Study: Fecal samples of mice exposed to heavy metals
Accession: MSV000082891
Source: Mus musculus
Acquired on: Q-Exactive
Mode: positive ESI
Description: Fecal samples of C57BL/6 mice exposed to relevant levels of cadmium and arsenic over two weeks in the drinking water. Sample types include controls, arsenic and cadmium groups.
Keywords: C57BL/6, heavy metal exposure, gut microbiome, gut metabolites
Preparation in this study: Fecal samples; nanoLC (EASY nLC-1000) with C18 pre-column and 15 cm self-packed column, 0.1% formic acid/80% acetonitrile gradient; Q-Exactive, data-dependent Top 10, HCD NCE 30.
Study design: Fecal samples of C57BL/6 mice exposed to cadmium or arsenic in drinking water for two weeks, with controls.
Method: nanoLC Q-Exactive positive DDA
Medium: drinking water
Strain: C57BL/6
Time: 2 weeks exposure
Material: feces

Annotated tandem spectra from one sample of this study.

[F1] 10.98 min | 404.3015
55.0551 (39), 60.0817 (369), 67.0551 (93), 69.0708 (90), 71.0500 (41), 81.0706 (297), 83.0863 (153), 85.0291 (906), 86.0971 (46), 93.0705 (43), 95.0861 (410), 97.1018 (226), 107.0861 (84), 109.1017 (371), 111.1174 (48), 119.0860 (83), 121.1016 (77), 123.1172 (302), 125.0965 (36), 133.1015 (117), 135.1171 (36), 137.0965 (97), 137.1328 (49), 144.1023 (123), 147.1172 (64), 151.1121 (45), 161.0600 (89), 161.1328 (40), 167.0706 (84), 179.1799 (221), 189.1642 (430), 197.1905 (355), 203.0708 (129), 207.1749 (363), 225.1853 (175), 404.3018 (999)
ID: acylcarnitine; CAR 14:0;O2; C21H41NO6; [M+H]+.
Annotated peaks: m/z 55.0551 C4H7+ | m/z 60.0817 C3H10N+ | m/z 67.0551 C5H7+ | m/z 69.0708 C5H9+ | m/z 71.0500 C4H7O+ | m/z 81.0706 C6H9+ | m/z 83.0863 C6H11+ | m/z 85.0291 C4H5O2+ | m/z 86.0971 C5H12N+ | m/z 93.0705 C7H9+ | m/z 95.0861 C7H11+ | m/z 97.1018 C7H13+ | m/z 107.0861 C8H11+ | m/z 109.1017 C8H13+ | m/z 111.1174 C8H15+ | m/z 119.0860 C9H11+ | m/z 121.1016 C9H13+ | m/z 123.1172 C9H15+ | m/z 125.0965 C8H13O+ | m/z 133.1015 C10H13+ | m/z 137.0965 C9H13O+ | m/z 137.1328 C10H17+ | m/z 144.1023 C7H14NO2+ | m/z 147.1172 C11H15+ | m/z 151.1121 C10H15O+ | m/z 161.0600 C10H9O2+ | m/z 161.1328 C12H17+ | m/z 167.0706 C9H11O3+ | m/z 179.1799 C13H23+ | m/z 189.1642 C14H21+ | m/z 197.1905 C13H25O+ | m/z 207.1749 C14H23O+ | m/z 225.1853 C14H25O2+ | m/z 404.3018 C21H42NO6+ (precursor)

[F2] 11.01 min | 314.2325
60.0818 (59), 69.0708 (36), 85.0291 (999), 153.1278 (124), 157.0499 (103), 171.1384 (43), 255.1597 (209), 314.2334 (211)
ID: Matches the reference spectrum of CAR 10:1: C17H32NO4, ion [M]+. Double-bond position and branching are not determined. (acylcarnitine).
Annotated peaks: m/z 60.0818 C3H10N+ | m/z 85.0291 C4H5O2+ | m/z 153.1278 C10H17O+ | m/z 255.1597 C14H23O4+ loss of C3H9N | m/z 314.2334 C17H32NO4+ (precursor)

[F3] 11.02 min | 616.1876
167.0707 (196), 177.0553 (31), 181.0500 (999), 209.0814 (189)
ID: Ion C26H34NO16+, likely [M+NH4]+ of C26H30O16; structure open.
Annotated peaks: m/z 167.0707 C9H11O3+ | m/z 181.0500 C9H9O4+ | m/z 209.0814 C11H13O4+

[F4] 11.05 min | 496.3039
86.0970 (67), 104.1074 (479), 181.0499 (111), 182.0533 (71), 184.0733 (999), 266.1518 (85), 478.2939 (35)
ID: Lipid PC 15:0 (C23H46NO8P, [M+H]+); chains and positions are not fixed.
Annotated peaks: m/z 86.0970 C5H12N+ | m/z 104.1074 C5H14NO+ | m/z 181.0499 C9H9O4+ | m/z 184.0733 C5H15NO4P+ | m/z 266.1518 C11H25NO4P+

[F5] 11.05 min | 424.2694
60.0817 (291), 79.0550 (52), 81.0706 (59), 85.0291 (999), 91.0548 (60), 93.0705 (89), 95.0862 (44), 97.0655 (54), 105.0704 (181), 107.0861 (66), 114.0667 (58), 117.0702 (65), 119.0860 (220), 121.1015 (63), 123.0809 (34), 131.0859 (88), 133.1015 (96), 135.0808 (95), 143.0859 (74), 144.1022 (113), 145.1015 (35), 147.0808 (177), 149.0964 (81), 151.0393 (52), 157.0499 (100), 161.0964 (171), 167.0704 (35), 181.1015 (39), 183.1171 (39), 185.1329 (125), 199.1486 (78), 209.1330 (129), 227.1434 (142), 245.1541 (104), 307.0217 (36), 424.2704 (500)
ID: CAR 16:4;O2, C23H37NO6, [M+H]+; acylcarnitine by its class-specific fragments. The places of the oxygens and of any double bond are not determined.
Annotated peaks: m/z 60.0817 C3H10N+ | m/z 79.0550 C6H7+ | m/z 81.0706 C6H9+ | m/z 85.0291 C4H5O2+ | m/z 91.0548 C7H7+ | m/z 93.0705 C7H9+ | m/z 95.0862 C7H11+ | m/z 97.0655 C6H9O+ | m/z 105.0704 C8H9+ | m/z 107.0861 C8H11+ | m/z 117.0702 C9H9+ | m/z 119.0860 C9H11+ | m/z 121.1015 C9H13+ | m/z 131.0859 C10H11+ | m/z 133.1015 C10H13+ | m/z 135.0808 C9H11O+ | m/z 143.0859 C11H11+ | m/z 144.1022 C7H14NO2+ | m/z 147.0808 C10H11O+ | m/z 149.0964 C10H13O+ | m/z 151.0393 C8H7O3+ | m/z 157.0499 C7H9O4+ | m/z 161.0964 C11H13O+ | m/z 185.1329 C14H17+ | m/z 199.1486 C15H19+ | m/z 209.1330 C16H17+ | m/z 227.1434 C16H19O+ | m/z 245.1541 C16H21O2+ | m/z 424.2704 C23H38NO6+ (precursor)

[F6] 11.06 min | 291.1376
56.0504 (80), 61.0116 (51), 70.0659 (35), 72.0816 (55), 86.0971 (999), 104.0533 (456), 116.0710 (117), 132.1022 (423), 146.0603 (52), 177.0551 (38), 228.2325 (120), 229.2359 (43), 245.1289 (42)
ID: Ion C12H23N2O4S+, likely [M+H]+ of C12H22N2O4S; structure open. Likely class: Carboxylic acids and derivatives.
Annotated peaks: m/z 56.0504 C3H6N+ | m/z 61.0116 C2H5S+ | m/z 72.0816 C4H10N+ | m/z 86.0971 C5H12N+ | m/z 104.0533 C4H10NS+ | m/z 116.0710 C5H10NO2+ | m/z 132.1022 C6H14NO2+ | m/z 146.0603 C9H8NO+

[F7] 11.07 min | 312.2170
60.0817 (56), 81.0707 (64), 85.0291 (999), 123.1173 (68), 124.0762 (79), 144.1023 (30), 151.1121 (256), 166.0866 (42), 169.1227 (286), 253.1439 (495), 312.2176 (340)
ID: Fragments are those of a acylcarnitine. Mass fits CAR 10:2, C17H29NO4, as [M+H]+. Double-bond position and branching are not determined.
Annotated peaks: m/z 60.0817 C3H10N+ | m/z 81.0707 C6H9+ | m/z 85.0291 C4H5O2+ | m/z 123.1173 C9H15+ | m/z 124.0762 C7H10NO+ | m/z 151.1121 C10H15O+ | m/z 166.0866 C9H12NO2+ | m/z 169.1227 C10H17O2+ | m/z 253.1439 C14H21O4+ loss of C3H9N | m/z 312.2176 C17H30NO4+ (precursor)

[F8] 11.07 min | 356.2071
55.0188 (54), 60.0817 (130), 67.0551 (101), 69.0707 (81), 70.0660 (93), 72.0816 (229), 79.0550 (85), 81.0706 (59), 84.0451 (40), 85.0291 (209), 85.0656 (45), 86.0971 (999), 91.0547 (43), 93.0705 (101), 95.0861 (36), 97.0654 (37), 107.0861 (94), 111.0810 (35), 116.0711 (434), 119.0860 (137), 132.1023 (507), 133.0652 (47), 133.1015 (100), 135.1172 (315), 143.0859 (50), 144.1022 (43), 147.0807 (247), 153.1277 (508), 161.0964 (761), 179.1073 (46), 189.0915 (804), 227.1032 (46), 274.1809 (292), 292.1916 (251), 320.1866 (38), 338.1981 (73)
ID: Composition C18H30NO6+; not identified further. Likely class: Carboxylic acids and derivatives.
Annotated peaks: m/z 55.0188 C3H3O+ | m/z 60.0817 C3H10N+ | m/z 67.0551 C5H7+ | m/z 69.0707 C5H9+ | m/z 70.0660 C4H8N+ | m/z 72.0816 C4H10N+ | m/z 79.0550 C6H7+ | m/z 81.0706 C6H9+ | m/z 85.0291 C4H5O2+ | m/z 85.0656 C5H9O+ | m/z 86.0971 C5H12N+ | m/z 91.0547 C7H7+ | m/z 93.0705 C7H9+ | m/z 107.0861 C8H11+ | m/z 116.0711 C5H10NO2+ | m/z 119.0860 C9H11+ | m/z 132.1023 C6H14NO2+ | m/z 133.0652 C9H9O+ | m/z 133.1015 C10H13+ | m/z 135.1172 C10H15+ | m/z 143.0859 C11H11+ | m/z 144.1022 C7H14NO2+ | m/z 147.0807 C10H11O+ | m/z 153.1277 C10H17O+ | m/z 161.0964 C11H13O+ | m/z 179.1073 C11H15O2+ | m/z 189.0915 C12H13O2+ | m/z 274.1809 C17H24NO2+ loss of CH6O4 | m/z 292.1916 C17H26NO3+ loss of CH2O2 + H2O | m/z 338.1981 C18H28NO5+ loss of H2O

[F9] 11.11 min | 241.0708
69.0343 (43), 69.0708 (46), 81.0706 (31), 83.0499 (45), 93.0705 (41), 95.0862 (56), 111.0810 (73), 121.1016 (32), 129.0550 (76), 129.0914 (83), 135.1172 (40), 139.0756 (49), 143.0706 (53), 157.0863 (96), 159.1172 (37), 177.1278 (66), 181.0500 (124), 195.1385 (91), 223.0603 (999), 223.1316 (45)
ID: Ion C11H13O6+, likely [M+H]+ of C11H12O6; structure open.
Annotated peaks: m/z 69.0343 C4H5O+ | m/z 69.0708 C5H9+ | m/z 83.0499 C5H7O+ | m/z 93.0705 C7H9+ | m/z 95.0862 C7H11+ | m/z 111.0810 C7H11O+ | m/z 129.0550 C6H9O3+ | m/z 139.0756 C8H11O2+ | m/z 143.0706 C7H11O3+ loss of C4H2O3 | m/z 157.0863 C8H13O3+ loss of C3O3 | m/z 181.0500 C9H9O4+ loss of C2H4O2 | m/z 223.0603 C11H11O5+ loss of H2O

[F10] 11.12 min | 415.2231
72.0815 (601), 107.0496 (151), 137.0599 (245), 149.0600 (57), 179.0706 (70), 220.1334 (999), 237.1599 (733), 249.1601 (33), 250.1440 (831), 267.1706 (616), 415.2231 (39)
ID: Ion C23H31N2O5+, likely [M+H]+ of C23H30N2O5; structure open. Likely class: Phenols.
Structure candidates for C23H30N2O5 [M+H]+, most likely first: COc1cc(CCC(=O)NCCCCNC(=O)CCc2ccc(O)cc2)ccc1O (in silico), p=20% | none of these, p=80%
Annotated peaks: m/z 72.0815 C4H10N+ | m/z 107.0496 C7H7O+ | m/z 137.0599 C8H9O2+ | m/z 149.0600 C9H9O2+ | m/z 179.0706 C10H11O3+ | m/z 220.1334 C13H18NO2+ | m/z 237.1599 C13H21N2O2+ | m/z 250.1440 C14H20NO3+ | m/z 267.1706 C14H23N2O3+ | m/z 415.2231 C23H31N2O5+ (precursor)

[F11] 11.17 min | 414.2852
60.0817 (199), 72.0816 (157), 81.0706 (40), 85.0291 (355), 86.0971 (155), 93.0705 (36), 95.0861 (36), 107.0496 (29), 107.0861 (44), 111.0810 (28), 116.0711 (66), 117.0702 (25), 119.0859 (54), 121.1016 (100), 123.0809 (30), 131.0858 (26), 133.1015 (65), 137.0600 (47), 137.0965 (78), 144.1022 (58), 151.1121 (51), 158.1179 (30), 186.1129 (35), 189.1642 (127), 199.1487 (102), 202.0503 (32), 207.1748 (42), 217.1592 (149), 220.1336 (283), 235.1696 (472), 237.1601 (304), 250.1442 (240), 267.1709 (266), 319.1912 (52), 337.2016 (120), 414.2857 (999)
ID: [M+H]+ of CAR 15:2;O2, C22H39NO6 (rule-based lipid annotation).
Annotated peaks: m/z 60.0817 C3H10N+ | m/z 72.0816 C4H10N+ | m/z 81.0706 C6H9+ | m/z 85.0291 C4H5O2+ | m/z 86.0971 C5H12N+ | m/z 93.0705 C7H9+ | m/z 95.0861 C7H11+ | m/z 107.0496 C7H7O+ | m/z 107.0861 C8H11+ | m/z 111.0810 C7H11O+ | m/z 116.0711 C5H10NO2+ | m/z 117.0702 C9H9+ | m/z 119.0859 C9H11+ | m/z 121.1016 C9H13+ | m/z 123.0809 C8H11O+ | m/z 131.0858 C10H11+ | m/z 133.1015 C10H13+ | m/z 137.0600 C8H9O2+ | m/z 137.0965 C9H13O+ | m/z 144.1022 C7H14NO2+ | m/z 151.1121 C10H15O+ | m/z 158.1179 C8H16NO2+ | m/z 186.1129 C9H16NO3+ | m/z 189.1642 C14H21+ | m/z 199.1487 C15H19+ | m/z 207.1748 C14H23O+ | m/z 217.1592 C15H21O+ | m/z 220.1336 C13H18NO2+ | m/z 235.1696 C15H23O2+ | m/z 319.1912 C19H27O4+ loss of C3H13NO2 | m/z 337.2016 C19H29O5+ loss of C3H11NO | m/z 414.2857 C22H40NO6+ (precursor)

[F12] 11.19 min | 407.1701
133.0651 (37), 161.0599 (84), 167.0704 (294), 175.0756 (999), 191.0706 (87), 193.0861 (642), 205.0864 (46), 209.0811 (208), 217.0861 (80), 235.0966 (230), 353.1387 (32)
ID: Ion C21H27O8+, likely [M+H]+ of C21H26O8; structure open.
Annotated peaks: m/z 161.0599 C10H9O2+ | m/z 167.0704 C9H11O3+ | m/z 175.0756 C11H11O2+ | m/z 191.0706 C11H11O3+ | m/z 193.0861 C11H13O3+ | m/z 205.0864 C12H13O3+ | m/z 209.0811 C11H13O4+ | m/z 217.0861 C13H13O3+ | m/z 235.0966 C13H15O4+

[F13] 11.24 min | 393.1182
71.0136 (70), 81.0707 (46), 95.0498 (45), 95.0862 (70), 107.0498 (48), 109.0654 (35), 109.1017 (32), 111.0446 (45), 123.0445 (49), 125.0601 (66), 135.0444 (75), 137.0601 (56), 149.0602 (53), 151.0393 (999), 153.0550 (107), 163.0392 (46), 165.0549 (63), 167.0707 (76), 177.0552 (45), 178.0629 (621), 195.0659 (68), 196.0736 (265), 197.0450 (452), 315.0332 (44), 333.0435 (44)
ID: Ion C19H21O9+, likely [M+H]+ of C19H20O9; structure open.
Structure candidates for C19H20O9 [M+H]+, most likely first: COc1cc(C(=O)C(CO)Oc2c(OC)cc(C(=O)O)cc2OC)ccc1O (in silico), p=18% | none of these, p=82%
Annotated peaks: m/z 71.0136 C3H3O2+ | m/z 81.0707 C6H9+ | m/z 95.0498 C6H7O+ | m/z 95.0862 C7H11+ | m/z 107.0498 C7H7O+ | m/z 111.0446 C6H7O2+ | m/z 123.0445 C7H7O2+ | m/z 125.0601 C7H9O2+ | m/z 135.0444 C8H7O2+ | m/z 137.0601 C8H9O2+ | m/z 149.0602 C9H9O2+ | m/z 151.0393 C8H7O3+ | m/z 153.0550 C8H9O3+ | m/z 163.0392 C9H7O3+ | m/z 165.0549 C9H9O3+ | m/z 167.0707 C9H11O3+ | m/z 177.0552 C10H9O3+ | m/z 178.0629 C10H10O3+• | m/z 195.0659 C10H11O4+ | m/z 196.0736 C10H12O4+• | m/z 197.0450 C9H9O5+

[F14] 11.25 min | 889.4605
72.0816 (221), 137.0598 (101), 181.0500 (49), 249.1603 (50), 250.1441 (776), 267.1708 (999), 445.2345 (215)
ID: Composition C48H65N4O12+; not identified further. Likely class: Phenols.
Structure candidates for C24H32N2O6 [2M+H]+, most likely first: JBIR-94, COc1cc(CCC(=O)NCCCCNC(=O)CCc2ccc(O)c(OC)c2)ccc1O, p=30% | none of these, p=70%
Annotated peaks: m/z 72.0816 C4H10N+ | m/z 137.0598 C8H9O2+ | m/z 181.0500 C9H9O4+ | m/z 249.1603 C14H21N2O2+ | m/z 250.1441 C14H20NO3+ | m/z 267.1708 C14H23N2O3+ | m/z 445.2345 C24H33N2O6+

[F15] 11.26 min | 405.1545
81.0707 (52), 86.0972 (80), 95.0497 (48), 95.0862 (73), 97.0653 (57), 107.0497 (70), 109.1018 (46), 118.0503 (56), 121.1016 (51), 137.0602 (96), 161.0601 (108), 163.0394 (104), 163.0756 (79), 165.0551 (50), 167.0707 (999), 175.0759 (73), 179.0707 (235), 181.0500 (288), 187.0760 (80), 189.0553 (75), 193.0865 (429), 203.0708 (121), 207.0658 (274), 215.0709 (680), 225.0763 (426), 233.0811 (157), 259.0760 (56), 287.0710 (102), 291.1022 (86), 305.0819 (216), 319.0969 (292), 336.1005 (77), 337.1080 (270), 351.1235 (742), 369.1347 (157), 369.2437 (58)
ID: Ion C21H25O8+, likely [M+H]+ of C21H24O8; structure open.
Annotated peaks: m/z 81.0707 C6H9+ | m/z 95.0497 C6H7O+ | m/z 95.0862 C7H11+ | m/z 97.0653 C6H9O+ | m/z 107.0497 C7H7O+ | m/z 109.1018 C8H13+ | m/z 121.1016 C9H13+ | m/z 137.0602 C8H9O2+ | m/z 161.0601 C10H9O2+ | m/z 163.0394 C9H7O3+ | m/z 163.0756 C10H11O2+ | m/z 165.0551 C9H9O3+ | m/z 167.0707 C9H11O3+ | m/z 175.0759 C11H11O2+ | m/z 179.0707 C10H11O3+ | m/z 181.0500 C9H9O4+ | m/z 187.0760 C12H11O2+ | m/z 189.0553 C11H9O3+ | m/z 193.0865 C11H13O3+ | m/z 203.0708 C12H11O3+ | m/z 207.0658 C11H11O4+ | m/z 215.0709 C13H11O3+ | m/z 225.0763 C11H13O5+ | m/z 233.0811 C13H13O4+ | m/z 259.0760 C18H11O2+ | m/z 287.0710 C19H11O3+ | m/z 291.1022 C19H15O3+ | m/z 305.0819 C19H13O4+ | m/z 319.0969 C20H15O4+ loss of CH10O4 | m/z 337.1080 C20H17O5+ loss of CH8O3 | m/z 351.1235 C21H19O5+ loss of 3 H2O | m/z 369.1347 C21H21O6+ loss of 2 H2O

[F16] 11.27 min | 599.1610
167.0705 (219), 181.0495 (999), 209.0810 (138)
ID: Tentative composition C26H31O16+.
Annotated peaks: m/z 167.0705 C9H11O3+ | m/z 181.0495 C9H9O4+ | m/z 209.0810 C11H13O4+

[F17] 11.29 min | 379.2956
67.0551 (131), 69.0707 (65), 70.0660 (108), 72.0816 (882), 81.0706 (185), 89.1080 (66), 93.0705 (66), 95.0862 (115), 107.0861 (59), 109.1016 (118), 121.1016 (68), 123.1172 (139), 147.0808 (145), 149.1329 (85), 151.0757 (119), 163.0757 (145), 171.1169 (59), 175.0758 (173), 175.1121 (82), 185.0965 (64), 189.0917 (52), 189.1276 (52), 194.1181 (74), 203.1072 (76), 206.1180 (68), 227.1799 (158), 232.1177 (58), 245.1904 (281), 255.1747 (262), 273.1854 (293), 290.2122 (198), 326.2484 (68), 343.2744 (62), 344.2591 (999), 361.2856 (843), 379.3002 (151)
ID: Ion C22H39N2O3+, likely [M+H]+ of C22H38N2O3; structure open.
Annotated peaks: m/z 67.0551 C5H7+ | m/z 69.0707 C5H9+ | m/z 70.0660 C4H8N+ | m/z 72.0816 C4H10N+ | m/z 81.0706 C6H9+ | m/z 89.1080 C4H13N2+ | m/z 93.0705 C7H9+ | m/z 95.0862 C7H11+ | m/z 107.0861 C8H11+ | m/z 109.1016 C8H13+ | m/z 121.1016 C9H13+ | m/z 123.1172 C9H15+ | m/z 147.0808 C10H11O+ | m/z 149.1329 C11H17+ | m/z 151.0757 C9H11O2+ | m/z 163.0757 C10H11O2+ | m/z 171.1169 C13H15+ | m/z 175.0758 C11H11O2+ | m/z 175.1121 C12H15O+ | m/z 185.0965 C13H13O+ | m/z 189.0917 C12H13O2+ | m/z 189.1276 C13H17O+ | m/z 194.1181 C11H16NO2+ | m/z 203.1072 C13H15O2+ | m/z 206.1180 C12H16NO2+ | m/z 245.1904 C17H25O+ | m/z 290.2122 C18H28NO2+ loss of C4H11NO | m/z 326.2484 C22H32NO+ loss of 2 H2O + NH3 | m/z 343.2744 C22H35N2O+ loss of 2 H2O | m/z 344.2591 C22H34NO2+ loss of H2O + NH3 | m/z 361.2856 C22H37N2O2+ loss of H2O | m/z 379.3002 C22H39N2O3+ (precursor)

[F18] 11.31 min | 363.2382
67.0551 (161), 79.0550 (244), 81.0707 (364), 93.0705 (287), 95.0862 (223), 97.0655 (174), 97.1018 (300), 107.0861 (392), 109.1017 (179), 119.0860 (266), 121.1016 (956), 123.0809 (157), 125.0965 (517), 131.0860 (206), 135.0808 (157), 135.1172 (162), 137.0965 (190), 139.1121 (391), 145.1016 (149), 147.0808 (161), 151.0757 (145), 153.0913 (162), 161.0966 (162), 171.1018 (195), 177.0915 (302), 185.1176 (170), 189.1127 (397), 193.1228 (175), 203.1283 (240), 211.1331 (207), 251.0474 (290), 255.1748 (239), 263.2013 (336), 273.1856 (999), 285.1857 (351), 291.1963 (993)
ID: Ion C18H35O7+, likely [M+H]+ of C18H34O7; structure open.
Annotated peaks: m/z 67.0551 C5H7+ | m/z 79.0550 C6H7+ | m/z 81.0707 C6H9+ | m/z 93.0705 C7H9+ | m/z 95.0862 C7H11+ | m/z 97.0655 C6H9O+ | m/z 97.1018 C7H13+ | m/z 107.0861 C8H11+ | m/z 109.1017 C8H13+ | m/z 119.0860 C9H11+ | m/z 121.1016 C9H13+ | m/z 123.0809 C8H11O+ | m/z 125.0965 C8H13O+ | m/z 131.0860 C10H11+ | m/z 135.0808 C9H11O+ | m/z 135.1172 C10H15+ | m/z 137.0965 C9H13O+ | m/z 139.1121 C9H15O+ | m/z 145.1016 C11H13+ | m/z 147.0808 C10H11O+ | m/z 151.0757 C9H11O2+ | m/z 153.0913 C9H13O2+ | m/z 161.0966 C11H13O+ | m/z 171.1018 C9H15O3+ | m/z 177.0915 C11H13O2+ | m/z 185.1176 C10H17O3+ | m/z 189.1127 C9H17O4+ | m/z 193.1228 C12H17O2+ | m/z 203.1283 C10H19O4+ | m/z 263.2013 C17H27O2+ | m/z 273.1856 C18H25O2+ loss of H10O5 | m/z 291.1963 C18H27O3+ loss of H8O4
